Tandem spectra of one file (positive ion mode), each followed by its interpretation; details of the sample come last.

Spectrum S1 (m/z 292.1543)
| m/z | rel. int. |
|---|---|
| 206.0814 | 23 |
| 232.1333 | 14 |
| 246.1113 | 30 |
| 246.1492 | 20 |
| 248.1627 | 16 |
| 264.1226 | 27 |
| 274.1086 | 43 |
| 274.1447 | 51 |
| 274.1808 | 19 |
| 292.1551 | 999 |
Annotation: The ion is C16H22NO4+. Confidence 0.98. Elutes at 0.6 min.
Peaks:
206.0814 C11H12NO3+ (C5H10O lost)
232.1333 C14H18NO2+ (C2H4O2 lost)
246.1492 C15H20NO2+ (CH2O2 lost)
274.1447 C16H20NO3+ (H2O lost)
292.1551 precursor

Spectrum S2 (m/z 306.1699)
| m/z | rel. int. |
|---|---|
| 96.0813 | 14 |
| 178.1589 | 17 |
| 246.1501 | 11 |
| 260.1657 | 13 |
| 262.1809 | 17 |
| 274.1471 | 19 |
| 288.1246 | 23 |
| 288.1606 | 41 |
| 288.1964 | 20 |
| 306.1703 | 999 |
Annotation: The ion is C17H24NO4+. Confidence 0.91. Elutes at 0.7 min.
Peaks:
96.0813 C6H10N+
178.1589 C12H20N+
246.1501 C15H20NO2+ (C2H4O2 lost)
260.1657 C16H22NO2+ (CH2O2 lost)
262.1809 C16H24NO2+ (CO2 lost)
288.1606 C17H22NO3+ (H2O lost)
306.1703 precursor

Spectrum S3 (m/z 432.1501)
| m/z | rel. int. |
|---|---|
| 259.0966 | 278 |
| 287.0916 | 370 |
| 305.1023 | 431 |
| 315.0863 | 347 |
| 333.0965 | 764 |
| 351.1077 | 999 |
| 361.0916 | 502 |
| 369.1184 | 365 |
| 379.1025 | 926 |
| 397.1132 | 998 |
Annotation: Ion C18H26NO11+, likely [M+NH4]+ of C18H22O11; structure open. Confidence 0.94. Elutes at 0.7 min.
Peaks:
259.0966 C15H15O4+
287.0916 C16H15O5+
305.1023 C16H17O6+
315.0863 C17H15O6+
333.0965 C17H17O7+ (CH9NO4 lost)
351.1077 C17H19O8+ (CH7NO3 lost)
361.0916 C18H17O8+ (H9NO3 lost)
369.1184 C17H21O9+ (CH5NO2 lost)
379.1025 C18H19O9+ (2 H2O + NH3 lost)
397.1132 C18H21O10+ (H2O + NH3 lost)

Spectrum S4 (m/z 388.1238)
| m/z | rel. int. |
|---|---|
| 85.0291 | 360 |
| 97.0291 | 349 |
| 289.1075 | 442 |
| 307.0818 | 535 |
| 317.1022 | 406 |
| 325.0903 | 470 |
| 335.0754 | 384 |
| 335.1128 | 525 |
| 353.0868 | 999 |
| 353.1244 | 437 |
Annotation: Ion C16H22NO10+, likely [M+NH4]+ of C16H18O10; structure open. Confidence 0.93. Elutes at 0.7 min.
Peaks:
85.0291 C4H5O2+
97.0291 C5H5O2+
307.0818 C15H15O7+ (CH7NO3 lost)
353.0868 C16H17O9+ (H2O + NH3 lost)

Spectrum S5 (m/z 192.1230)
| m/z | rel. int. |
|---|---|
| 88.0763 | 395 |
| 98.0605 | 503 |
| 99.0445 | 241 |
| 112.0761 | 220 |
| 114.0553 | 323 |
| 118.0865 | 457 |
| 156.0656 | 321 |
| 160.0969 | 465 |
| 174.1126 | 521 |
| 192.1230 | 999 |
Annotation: Ion C8H18NO4+, likely [M+H]+ of C8H17NO4; structure open. Confidence 0.90. Elutes at 0.7 min.
Peaks:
88.0763 C4H10NO+
98.0605 C5H8NO+ (C3H10O3 lost)
99.0445 C5H7O2+ (C3H11NO2 lost)
112.0761 C6H10NO+ (C2H8O3 lost)
114.0553 C5H8NO2+ (C3H10O2 lost)
118.0865 C5H12NO2+ (C3H6O2 lost)
160.0969 C7H14NO3+ (CH4O lost)
174.1126 C8H16NO3+ (H2O lost)
192.1230 precursor

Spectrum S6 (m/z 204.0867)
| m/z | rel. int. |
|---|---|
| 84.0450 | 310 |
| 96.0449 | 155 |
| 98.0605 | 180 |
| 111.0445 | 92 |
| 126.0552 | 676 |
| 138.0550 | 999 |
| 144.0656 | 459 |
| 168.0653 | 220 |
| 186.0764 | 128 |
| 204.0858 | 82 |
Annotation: The ion is C8H14NO5+. Possibly formed in the source. Confidence 1.00. Elutes at 0.7 min.
Peaks:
84.0450 C4H6NO+
96.0449 C5H6NO+
98.0605 C5H8NO+
111.0445 C6H7O2+ (C2H7NO3 lost)
126.0552 C6H8NO2+ (C2H6O3 lost)
138.0550 C7H8NO2+ (CH6O3 lost)
144.0656 C6H10NO3+ (C2H4O2 lost)
168.0653 C8H10NO3+ (2 H2O lost)
186.0764 C8H12NO4+ (H2O lost)
204.0858 precursor

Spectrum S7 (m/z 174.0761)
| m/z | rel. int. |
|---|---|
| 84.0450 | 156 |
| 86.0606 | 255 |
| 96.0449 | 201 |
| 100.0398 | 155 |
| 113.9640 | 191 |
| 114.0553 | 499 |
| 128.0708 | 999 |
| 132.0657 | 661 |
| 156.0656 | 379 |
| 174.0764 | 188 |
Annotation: The ion is C7H12NO4+. Confidence 1.00. Elutes at 0.8 min.
Peaks:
84.0450 C4H6NO+ (C3H6O3 lost)
86.0606 C4H8NO+ (C3H4O3 lost)
96.0449 C5H6NO+ (C2H6O3 lost)
100.0398 C4H6NO2+ (C3H6O2 lost)
114.0553 C5H8NO2+ (C2H4O2 lost)
128.0708 C6H10NO2+ (CH2O2 lost)
132.0657 C5H10NO3+ (C2H2O lost)
156.0656 C7H10NO3+ (H2O lost)
174.0764 precursor

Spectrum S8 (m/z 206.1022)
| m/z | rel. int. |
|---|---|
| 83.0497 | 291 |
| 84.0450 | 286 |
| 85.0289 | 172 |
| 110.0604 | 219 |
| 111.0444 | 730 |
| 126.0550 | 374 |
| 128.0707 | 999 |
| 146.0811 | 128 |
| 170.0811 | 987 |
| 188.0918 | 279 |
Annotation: Ion C8H16NO5+, likely [M+H]+ of C8H15NO5; structure open. Confidence 0.95. Elutes at 0.8 min.
Peaks:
83.0497 C5H7O+
84.0450 C4H6NO+
85.0289 C4H5O2+
110.0604 C6H8NO+ (C2H8O4 lost)
111.0444 C6H7O2+ (C2H9NO3 lost)
126.0550 C6H8NO2+ (C2H8O3 lost)
128.0707 C6H10NO2+ (C2H6O3 lost)
146.0811 C6H12NO3+ (C2H4O2 lost)
170.0811 C8H12NO3+ (2 H2O lost)
188.0918 C8H14NO4+ (H2O lost)

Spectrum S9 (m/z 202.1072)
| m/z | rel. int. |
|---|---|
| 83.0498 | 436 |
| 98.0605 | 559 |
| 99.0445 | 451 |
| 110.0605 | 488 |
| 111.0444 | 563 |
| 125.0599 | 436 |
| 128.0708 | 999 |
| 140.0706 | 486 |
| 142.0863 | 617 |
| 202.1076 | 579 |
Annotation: The ion is C9H16NO4+. Confidence 1.00. Elutes at 0.9 min.
Peaks:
83.0498 C5H7O+
98.0605 C5H8NO+
99.0445 C5H7O2+
110.0605 C6H8NO+ (C3H8O3 lost)
111.0444 C6H7O2+ (C3H9NO2 lost)
125.0599 C7H9O2+ (C2H7NO2 lost)
128.0708 C6H10NO2+ (C3H6O2 lost)
140.0706 C7H10NO2+ (C2H6O2 lost)
142.0863 C7H12NO2+ (C2H4O2 lost)
202.1076 precursor

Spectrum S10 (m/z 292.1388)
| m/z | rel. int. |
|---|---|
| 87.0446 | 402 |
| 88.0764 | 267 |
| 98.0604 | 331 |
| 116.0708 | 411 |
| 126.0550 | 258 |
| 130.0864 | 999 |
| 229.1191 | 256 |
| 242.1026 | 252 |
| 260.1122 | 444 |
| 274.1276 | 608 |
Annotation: The ion is C12H22NO7+. Confidence 0.99. Elutes at 0.9 min.
Peaks:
87.0446 C4H7O2+
88.0764 C4H10NO+
98.0604 C5H8NO+
116.0708 C5H10NO2+
126.0550 C6H8NO2+
130.0864 C6H12NO2+
242.1026 C11H16NO5+ (CH6O2 lost)

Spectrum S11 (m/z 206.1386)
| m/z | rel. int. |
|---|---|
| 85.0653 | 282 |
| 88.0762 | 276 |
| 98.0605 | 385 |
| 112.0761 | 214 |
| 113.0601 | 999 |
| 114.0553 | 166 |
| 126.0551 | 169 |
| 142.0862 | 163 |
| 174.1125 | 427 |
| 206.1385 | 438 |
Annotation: The ion is C9H20NO4+. Confidence 1.00. Elutes at 0.9 min.
Peaks:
85.0653 C5H9O+
88.0762 C4H10NO+
98.0605 C5H8NO+
112.0761 C6H10NO+ (C3H10O3 lost)
113.0601 C6H9O2+ (C3H11NO2 lost)
126.0551 C6H8NO2+ (C3H12O2 lost)
142.0862 C7H12NO2+ (C2H8O2 lost)
174.1125 C8H16NO3+ (CH4O lost)
206.1385 precursor

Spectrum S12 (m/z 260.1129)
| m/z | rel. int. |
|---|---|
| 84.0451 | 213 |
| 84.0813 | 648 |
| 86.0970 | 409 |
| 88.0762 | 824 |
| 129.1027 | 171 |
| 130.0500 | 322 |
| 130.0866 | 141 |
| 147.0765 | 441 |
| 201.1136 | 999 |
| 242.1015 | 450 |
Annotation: Tentative composition C11H18NO6+. Confidence 0.82. Elutes at 0.9 min.
Peaks:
84.0451 C4H6NO+
84.0813 C5H10N+
86.0970 C5H12N+
88.0762 C4H10NO+
130.0500 C5H8NO3+
130.0866 C6H12NO2+
201.1136 C10H17O4+ (CHNO2 lost)

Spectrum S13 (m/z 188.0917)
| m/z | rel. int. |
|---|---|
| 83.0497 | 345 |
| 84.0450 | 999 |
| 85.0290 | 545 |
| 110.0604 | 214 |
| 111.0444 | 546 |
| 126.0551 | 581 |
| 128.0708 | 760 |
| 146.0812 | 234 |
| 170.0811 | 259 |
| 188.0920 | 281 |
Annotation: The ion is C8H14NO4+. Class: Organooxygen compounds. Possibly formed in the source. Confidence 1.00. Elutes at 0.9 min.
Peaks:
83.0497 C5H7O+
84.0450 C4H6NO+
85.0290 C4H5O2+
110.0604 C6H8NO+ (C2H6O3 lost)
111.0444 C6H7O2+ (C2H7NO2 lost)
126.0551 C6H8NO2+ (C2H6O2 lost)
128.0708 C6H10NO2+ (C2H4O2 lost)
146.0812 C6H12NO3+ (C2H2O lost)
170.0811 C8H12NO3+ (H2O lost)
188.0920 precursor

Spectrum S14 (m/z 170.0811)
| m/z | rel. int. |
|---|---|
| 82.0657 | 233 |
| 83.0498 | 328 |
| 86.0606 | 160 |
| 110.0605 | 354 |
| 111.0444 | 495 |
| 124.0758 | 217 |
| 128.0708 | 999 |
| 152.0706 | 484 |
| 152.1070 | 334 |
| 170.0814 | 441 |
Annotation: The ion is C8H12NO3+. Possibly formed in the source. Confidence 1.00. Elutes at 0.9 min.
Peaks:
82.0657 C5H8N+ (C3H4O3 lost)
83.0498 C5H7O+ (C3H5NO2 lost)
86.0606 C4H8NO+ (C4H4O2 lost)
110.0605 C6H8NO+ (C2H4O2 lost)
111.0444 C6H7O2+ (C2H5NO lost)
124.0758 C7H10NO+ (CH2O2 lost)
128.0708 C6H10NO2+ (C2H2O lost)
152.0706 C8H10NO2+ (H2O lost)
170.0814 precursor

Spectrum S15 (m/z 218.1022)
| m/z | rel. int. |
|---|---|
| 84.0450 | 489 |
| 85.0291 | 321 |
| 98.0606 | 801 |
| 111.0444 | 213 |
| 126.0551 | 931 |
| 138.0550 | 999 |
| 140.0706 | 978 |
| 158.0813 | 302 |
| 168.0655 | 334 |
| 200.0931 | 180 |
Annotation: The ion is C9H16NO5+. Confidence 1.00. Elutes at 1.0 min.
Peaks:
84.0450 C4H6NO+
85.0291 C4H5O2+
98.0606 C5H8NO+
111.0444 C6H7O2+
126.0551 C6H8NO2+ (C3H8O3 lost)
138.0550 C7H8NO2+ (C2H8O3 lost)
140.0706 C7H10NO2+ (C2H6O3 lost)
158.0813 C7H12NO3+ (C2H4O2 lost)
168.0655 C8H10NO3+ (CH6O2 lost)
200.0931 C9H14NO4+ (H2O lost)

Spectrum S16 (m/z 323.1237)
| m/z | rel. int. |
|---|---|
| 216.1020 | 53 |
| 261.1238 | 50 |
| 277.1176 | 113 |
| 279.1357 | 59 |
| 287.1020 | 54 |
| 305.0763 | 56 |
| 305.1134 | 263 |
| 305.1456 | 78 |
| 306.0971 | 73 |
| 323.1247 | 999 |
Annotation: The ion is C15H19N2O6+. Confidence 0.99. Elutes at 1.0 min.
Peaks:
216.1020 C13H14NO2+
261.1238 C14H17N2O3+ (CH2O3 lost)
279.1357 C14H19N2O4+ (CO2 lost)
305.1134 C15H17N2O5+ (H2O lost)
306.0971 C15H16NO6+ (NH3 lost)
323.1247 precursor

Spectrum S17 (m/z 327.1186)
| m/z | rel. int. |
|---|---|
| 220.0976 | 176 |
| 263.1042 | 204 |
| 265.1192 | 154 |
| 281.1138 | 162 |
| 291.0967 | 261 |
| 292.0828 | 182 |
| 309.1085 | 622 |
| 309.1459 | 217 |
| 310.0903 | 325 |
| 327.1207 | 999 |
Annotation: The ion is C14H19N2O7+. Confidence 0.99. Elutes at 1.0 min.
Peaks:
220.0976 C12H14NO3+
263.1042 C13H15N2O4+ (CH2O2 + H2O lost)
265.1192 C13H17N2O4+ (CH2O3 lost)
281.1138 C13H17N2O5+ (CH2O2 lost)
292.0828 C14H14NO6+ (H2O + NH3 lost)
309.1085 C14H17N2O6+ (H2O lost)
327.1207 precursor

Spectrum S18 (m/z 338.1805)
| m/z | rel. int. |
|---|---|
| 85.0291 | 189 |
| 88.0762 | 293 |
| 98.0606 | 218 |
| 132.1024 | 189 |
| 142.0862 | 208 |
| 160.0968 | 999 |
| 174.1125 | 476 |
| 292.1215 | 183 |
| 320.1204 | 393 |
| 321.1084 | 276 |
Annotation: Ion C14H28NO8+, likely [M+H]+ of C14H27NO8; structure open. Confidence 0.97. Elutes at 1.0 min.
Peaks:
85.0291 C4H5O2+
88.0762 C4H10NO+
98.0606 C5H8NO+
132.1024 C6H14NO2+
142.0862 C7H12NO2+
160.0968 C7H14NO3+
174.1125 C8H16NO3+

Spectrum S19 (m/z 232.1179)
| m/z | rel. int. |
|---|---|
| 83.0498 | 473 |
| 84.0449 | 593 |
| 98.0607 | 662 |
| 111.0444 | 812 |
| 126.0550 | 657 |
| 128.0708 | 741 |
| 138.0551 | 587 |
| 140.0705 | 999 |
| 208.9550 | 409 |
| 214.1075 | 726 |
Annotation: The ion is C10H18NO5+. Confidence 0.98. Elutes at 1.0 min.
Peaks:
83.0498 C5H7O+
84.0449 C4H6NO+
98.0607 C5H8NO+
111.0444 C6H7O2+
126.0550 C6H8NO2+
128.0708 C6H10NO2+
138.0551 C7H8NO2+ (C3H10O3 lost)
140.0705 C7H10NO2+ (C3H8O3 lost)
214.1075 C10H16NO4+ (H2O lost)

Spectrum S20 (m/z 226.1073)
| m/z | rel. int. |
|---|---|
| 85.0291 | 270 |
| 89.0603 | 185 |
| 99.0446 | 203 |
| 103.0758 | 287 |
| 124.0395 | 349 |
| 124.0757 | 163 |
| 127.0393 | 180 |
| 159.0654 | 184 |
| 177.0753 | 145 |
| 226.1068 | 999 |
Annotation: C11H16NO4+ fits the precursor and fragments; [M+H]+ of C11H15NO4. Structure not assigned. Elutes at 1.0 min.
Peaks:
85.0291 C4H5O2+
89.0603 C4H9O2+
99.0446 C5H7O2+
103.0758 C5H11O2+
124.0395 C6H6NO2+
124.0757 C7H10NO+
127.0393 C6H7O3+ (C5H9NO lost)
159.0654 C7H11O4+ (C4H5N lost)
226.1068 precursor

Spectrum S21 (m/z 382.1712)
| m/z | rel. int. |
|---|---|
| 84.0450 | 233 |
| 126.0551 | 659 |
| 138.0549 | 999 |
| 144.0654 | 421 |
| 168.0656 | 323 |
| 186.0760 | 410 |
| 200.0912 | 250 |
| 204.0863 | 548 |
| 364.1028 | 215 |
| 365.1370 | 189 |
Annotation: Ion C15H28NO10+, likely [M+H]+ of C15H27NO10; structure open. Confidence 0.98. Elutes at 1.0 min.
Peaks:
84.0450 C4H6NO+
126.0551 C6H8NO2+
138.0549 C7H8NO2+
144.0654 C6H10NO3+
168.0656 C8H10NO3+
186.0760 C8H12NO4+
204.0863 C8H14NO5+

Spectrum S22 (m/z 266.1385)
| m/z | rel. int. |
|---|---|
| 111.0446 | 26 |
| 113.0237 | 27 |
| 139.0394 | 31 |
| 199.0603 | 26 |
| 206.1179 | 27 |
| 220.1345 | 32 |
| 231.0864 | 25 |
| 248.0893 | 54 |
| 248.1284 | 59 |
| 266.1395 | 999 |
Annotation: The ion is C14H20NO4+. Confidence 0.99. Elutes at 1.0 min.
Peaks:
111.0446 C6H7O2+
113.0237 C5H5O3+
139.0394 C7H7O3+
206.1179 C12H16NO2+ (C2H4O2 lost)
220.1345 C13H18NO2+ (CH2O2 lost)
248.1284 C14H18NO3+ (H2O lost)
266.1395 precursor

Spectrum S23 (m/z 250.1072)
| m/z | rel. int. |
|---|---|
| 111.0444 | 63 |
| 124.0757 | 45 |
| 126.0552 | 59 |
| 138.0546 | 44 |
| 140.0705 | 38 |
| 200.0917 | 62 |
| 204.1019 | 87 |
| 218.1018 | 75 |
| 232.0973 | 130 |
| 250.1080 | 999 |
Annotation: The ion is C13H16NO4+. Confidence 0.99. Elutes at 1.0 min.
Peaks:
111.0444 C6H7O2+
124.0757 C7H10NO+
126.0552 C6H8NO2+
138.0546 C7H8NO2+
140.0705 C7H10NO2+
200.0917 C9H14NO4+ (C4H2 lost)
204.1019 C12H14NO2+ (CH2O2 lost)
232.0973 C13H14NO3+ (H2O lost)
250.1080 precursor

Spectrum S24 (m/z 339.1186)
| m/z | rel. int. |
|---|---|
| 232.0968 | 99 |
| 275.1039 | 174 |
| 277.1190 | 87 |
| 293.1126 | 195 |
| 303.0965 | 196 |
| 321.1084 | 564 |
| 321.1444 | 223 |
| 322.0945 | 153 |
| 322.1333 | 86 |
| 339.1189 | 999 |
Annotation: The ion is C15H19N2O7+. Confidence 0.97. Elutes at 1.0 min.
Peaks:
232.0968 C13H14NO3+
275.1039 C14H15N2O4+ (CH2O2 + H2O lost)
277.1190 C14H17N2O4+ (CH2O3 lost)
321.1084 C15H17N2O6+ (H2O lost)
339.1189 precursor

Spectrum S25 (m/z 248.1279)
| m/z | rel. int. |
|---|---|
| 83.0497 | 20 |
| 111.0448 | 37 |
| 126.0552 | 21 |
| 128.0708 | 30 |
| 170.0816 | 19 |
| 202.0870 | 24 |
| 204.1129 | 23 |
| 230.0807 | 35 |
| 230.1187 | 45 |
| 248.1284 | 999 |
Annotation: The ion is C14H18NO3+. Confidence 0.99. Elutes at 1.0 min.
Peaks:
83.0497 C5H7O+
111.0448 C6H7O2+
126.0552 C6H8NO2+
128.0708 C6H10NO2+
170.0816 C8H12NO3+ (C6H6 lost)
202.0870 C12H12NO2+ (C2H6O lost)
230.1187 C14H16NO2+ (H2O lost)
248.1284 precursor

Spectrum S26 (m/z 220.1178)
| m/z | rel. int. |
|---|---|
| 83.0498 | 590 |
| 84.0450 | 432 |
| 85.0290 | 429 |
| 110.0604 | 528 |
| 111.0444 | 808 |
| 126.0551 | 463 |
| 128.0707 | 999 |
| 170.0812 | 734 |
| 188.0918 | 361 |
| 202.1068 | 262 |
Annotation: Ion C9H18NO5+, likely [M+H]+ of C9H17NO5; structure open. Confidence 0.99. Elutes at 1.0 min.
Peaks:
83.0498 C5H7O+
84.0450 C4H6NO+
85.0290 C4H5O2+
110.0604 C6H8NO+
111.0444 C6H7O2+
126.0551 C6H8NO2+ (C3H10O3 lost)
128.0707 C6H10NO2+ (C3H8O3 lost)
170.0812 C8H12NO3+ (CH6O2 lost)
188.0918 C8H14NO4+ (CH4O lost)

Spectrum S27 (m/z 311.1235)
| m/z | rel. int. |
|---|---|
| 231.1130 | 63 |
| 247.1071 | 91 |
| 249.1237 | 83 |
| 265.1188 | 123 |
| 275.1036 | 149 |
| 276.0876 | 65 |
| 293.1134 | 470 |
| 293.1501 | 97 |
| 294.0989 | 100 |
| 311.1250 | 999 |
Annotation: Ion C14H19N2O6+, likely [M+H]+ of C14H18N2O6; structure open. Confidence 0.86. Elutes at 1.0 min.
Peaks:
231.1130 C13H15N2O2+ (CH4O4 lost)
249.1237 C13H17N2O3+ (CH2O3 lost)
265.1188 C13H17N2O4+ (CH2O2 lost)
275.1036 C14H15N2O4+ (2 H2O lost)
276.0876 C14H14NO5+ (H2O + NH3 lost)
293.1134 C14H17N2O5+ (H2O lost)
294.0989 C14H16NO6+ (NH3 lost)
311.1250 precursor

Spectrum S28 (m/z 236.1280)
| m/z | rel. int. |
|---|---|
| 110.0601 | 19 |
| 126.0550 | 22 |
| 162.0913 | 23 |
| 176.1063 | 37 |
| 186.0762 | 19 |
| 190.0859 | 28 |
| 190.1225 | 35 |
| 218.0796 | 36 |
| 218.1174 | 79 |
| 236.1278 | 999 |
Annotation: The ion is C13H18NO3+. Confidence 1.00. Elutes at 1.1 min.
Peaks:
110.0601 C6H8NO+
126.0550 C6H8NO2+
162.0913 C10H12NO+ (C3H6O2 lost)
190.0859 C11H12NO2+ (C2H6O lost)
190.1225 C12H16NO+ (CH2O2 lost)
218.1174 C13H16NO2+ (H2O lost)
236.1278 precursor

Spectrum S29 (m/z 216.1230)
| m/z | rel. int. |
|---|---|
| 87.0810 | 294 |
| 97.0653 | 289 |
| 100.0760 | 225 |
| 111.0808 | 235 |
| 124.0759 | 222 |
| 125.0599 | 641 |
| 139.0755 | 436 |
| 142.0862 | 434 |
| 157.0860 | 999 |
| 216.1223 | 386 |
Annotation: The ion is C10H18NO4+. Confidence 1.00. Elutes at 1.2 min.
Peaks:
87.0810 C5H11O+
97.0653 C6H9O+
100.0760 C5H10NO+
111.0808 C7H11O+
124.0759 C7H10NO+ (C3H8O3 lost)
125.0599 C7H9O2+ (C3H9NO2 lost)
139.0755 C8H11O2+ (C2H7NO2 lost)
142.0862 C7H12NO2+ (C3H6O2 lost)
157.0860 C8H13O3+ (C2H5NO lost)
216.1223 precursor

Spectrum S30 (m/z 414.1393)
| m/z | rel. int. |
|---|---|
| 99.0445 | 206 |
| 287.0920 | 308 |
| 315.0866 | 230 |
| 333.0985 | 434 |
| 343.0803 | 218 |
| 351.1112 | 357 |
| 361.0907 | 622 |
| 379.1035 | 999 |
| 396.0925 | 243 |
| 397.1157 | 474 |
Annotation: Ion C18H24NO10+, likely [M+NH4]+ of C18H20O10; structure open. Confidence 0.95. Elutes at 1.2 min.
Peaks:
99.0445 C5H7O2+
287.0920 C16H15O5+
315.0866 C17H15O6+ (CH9NO4 lost)
333.0985 C17H17O7+ (CH7NO3 lost)
379.1035 C18H19O9+ (H2O + NH3 lost)
397.1157 C18H21O10+ (NH3 lost)

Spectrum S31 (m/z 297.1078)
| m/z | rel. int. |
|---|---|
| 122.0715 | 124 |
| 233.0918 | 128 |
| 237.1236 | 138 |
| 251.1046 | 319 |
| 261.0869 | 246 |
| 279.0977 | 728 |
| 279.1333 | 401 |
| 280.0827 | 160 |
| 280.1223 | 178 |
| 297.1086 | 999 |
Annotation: The ion is C13H17N2O6+. Confidence 1.00. Elutes at 1.3 min.
Peaks:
261.0869 C13H13N2O4+ (2 H2O lost)
279.0977 C13H15N2O5+ (H2O lost)
280.0827 C13H14NO6+ (NH3 lost)
297.1086 precursor

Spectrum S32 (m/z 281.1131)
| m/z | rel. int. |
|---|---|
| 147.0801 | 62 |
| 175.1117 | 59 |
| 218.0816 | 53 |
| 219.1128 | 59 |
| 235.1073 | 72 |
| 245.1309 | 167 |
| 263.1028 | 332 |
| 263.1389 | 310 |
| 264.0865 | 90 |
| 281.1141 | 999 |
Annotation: The ion is C13H17N2O5+. Confidence 0.99. Elutes at 1.3 min.
Peaks:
147.0801 C10H11O+
175.1117 C12H15O+
218.0816 C12H12NO3+ (CH5NO2 lost)
219.1128 C12H15N2O2+ (CH2O3 lost)
263.1028 C13H15N2O4+ (H2O lost)
264.0865 C13H14NO5+ (NH3 lost)
281.1141 precursor

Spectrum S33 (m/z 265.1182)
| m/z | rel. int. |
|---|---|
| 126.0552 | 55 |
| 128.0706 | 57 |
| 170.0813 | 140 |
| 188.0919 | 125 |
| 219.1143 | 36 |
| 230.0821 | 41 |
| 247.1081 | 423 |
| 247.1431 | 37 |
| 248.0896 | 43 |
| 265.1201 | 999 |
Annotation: The ion is C13H17N2O4+. Confidence 1.00. Elutes at 1.3 min.
Peaks:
126.0552 C6H8NO2+
128.0706 C6H10NO2+
170.0813 C8H12NO3+ (C5H5NO lost)
188.0919 C8H14NO4+ (C5H3N lost)
219.1143 C12H15N2O2+ (CH2O2 lost)
230.0821 C13H12NO3+ (H2O + NH3 lost)
247.1081 C13H15N2O3+ (H2O lost)
265.1201 precursor

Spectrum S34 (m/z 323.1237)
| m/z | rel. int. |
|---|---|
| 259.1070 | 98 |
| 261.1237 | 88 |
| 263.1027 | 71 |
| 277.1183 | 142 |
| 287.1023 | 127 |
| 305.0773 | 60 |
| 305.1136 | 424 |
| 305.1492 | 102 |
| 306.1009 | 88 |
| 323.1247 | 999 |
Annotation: The ion is C15H19N2O6+. Confidence 0.99. Elutes at 1.4 min.
Peaks:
261.1237 C14H17N2O3+ (CH2O3 lost)
263.1027 C13H15N2O4+ (C2H4O2 lost)
277.1183 C14H17N2O4+ (CH2O2 lost)
287.1023 C15H15N2O4+ (2 H2O lost)
305.1136 C15H17N2O5+ (H2O lost)
323.1247 precursor

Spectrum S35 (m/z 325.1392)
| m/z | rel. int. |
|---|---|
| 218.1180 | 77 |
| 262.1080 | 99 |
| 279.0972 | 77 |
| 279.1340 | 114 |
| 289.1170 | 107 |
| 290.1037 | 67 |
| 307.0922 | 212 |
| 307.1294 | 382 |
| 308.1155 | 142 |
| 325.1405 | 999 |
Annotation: The ion is C15H21N2O6+. Confidence 0.99. Elutes at 1.5 min.
Peaks:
218.1180 C13H16NO2+
262.1080 C14H16NO4+ (CH5NO2 lost)
279.1340 C14H19N2O4+ (CH2O2 lost)
290.1037 C15H16NO5+ (H2O + NH3 lost)
307.1294 C15H19N2O5+ (H2O lost)
325.1405 precursor

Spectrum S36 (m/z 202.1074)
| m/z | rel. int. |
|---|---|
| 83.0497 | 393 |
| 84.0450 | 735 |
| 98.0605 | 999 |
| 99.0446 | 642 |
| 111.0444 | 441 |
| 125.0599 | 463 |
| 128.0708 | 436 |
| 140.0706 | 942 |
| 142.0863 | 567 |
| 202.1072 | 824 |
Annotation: The ion is C9H16NO4+. Confidence 1.00. Elutes at 1.5 min.
Peaks:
83.0497 C5H7O+
84.0450 C4H6NO+
98.0605 C5H8NO+
99.0446 C5H7O2+
111.0444 C6H7O2+ (C3H9NO2 lost)
125.0599 C7H9O2+ (C2H7NO2 lost)
128.0708 C6H10NO2+ (C3H6O2 lost)
140.0706 C7H10NO2+ (C2H6O2 lost)
142.0863 C7H12NO2+ (C2H4O2 lost)
202.1072 precursor

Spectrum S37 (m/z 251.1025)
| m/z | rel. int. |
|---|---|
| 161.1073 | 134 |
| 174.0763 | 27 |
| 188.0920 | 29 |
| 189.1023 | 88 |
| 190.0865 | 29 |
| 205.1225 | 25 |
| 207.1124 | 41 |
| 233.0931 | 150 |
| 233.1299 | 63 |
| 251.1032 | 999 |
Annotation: The ion is C12H15N2O4+. Confidence 0.99. Elutes at 1.5 min.
Peaks:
161.1073 C10H13N2+ (C2H2O4 lost)
174.0763 C7H12NO4+ (C5H3N lost)
189.1023 C11H13N2O+ (CH2O3 lost)
190.0865 C11H12NO2+ (CH3NO2 lost)
233.0931 C12H13N2O3+ (H2O lost)
251.1032 precursor

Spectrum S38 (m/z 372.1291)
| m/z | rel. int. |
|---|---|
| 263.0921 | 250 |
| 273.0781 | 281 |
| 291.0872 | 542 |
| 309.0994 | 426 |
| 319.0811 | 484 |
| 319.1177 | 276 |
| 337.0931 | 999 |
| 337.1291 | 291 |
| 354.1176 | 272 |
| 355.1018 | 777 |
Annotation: The ion is C16H22NO9+. Confidence 1.00. Elutes at 1.5 min.
Peaks:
263.0921 C14H15O5+
291.0872 C15H15O6+ (CH7NO3 lost)
319.0811 C16H15O7+ (2 H2O + NH3 lost)
337.0931 C16H17O8+ (H2O + NH3 lost)

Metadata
Source given for the study: environmental samples
Mass spectrometer: Q Exactive
Preparation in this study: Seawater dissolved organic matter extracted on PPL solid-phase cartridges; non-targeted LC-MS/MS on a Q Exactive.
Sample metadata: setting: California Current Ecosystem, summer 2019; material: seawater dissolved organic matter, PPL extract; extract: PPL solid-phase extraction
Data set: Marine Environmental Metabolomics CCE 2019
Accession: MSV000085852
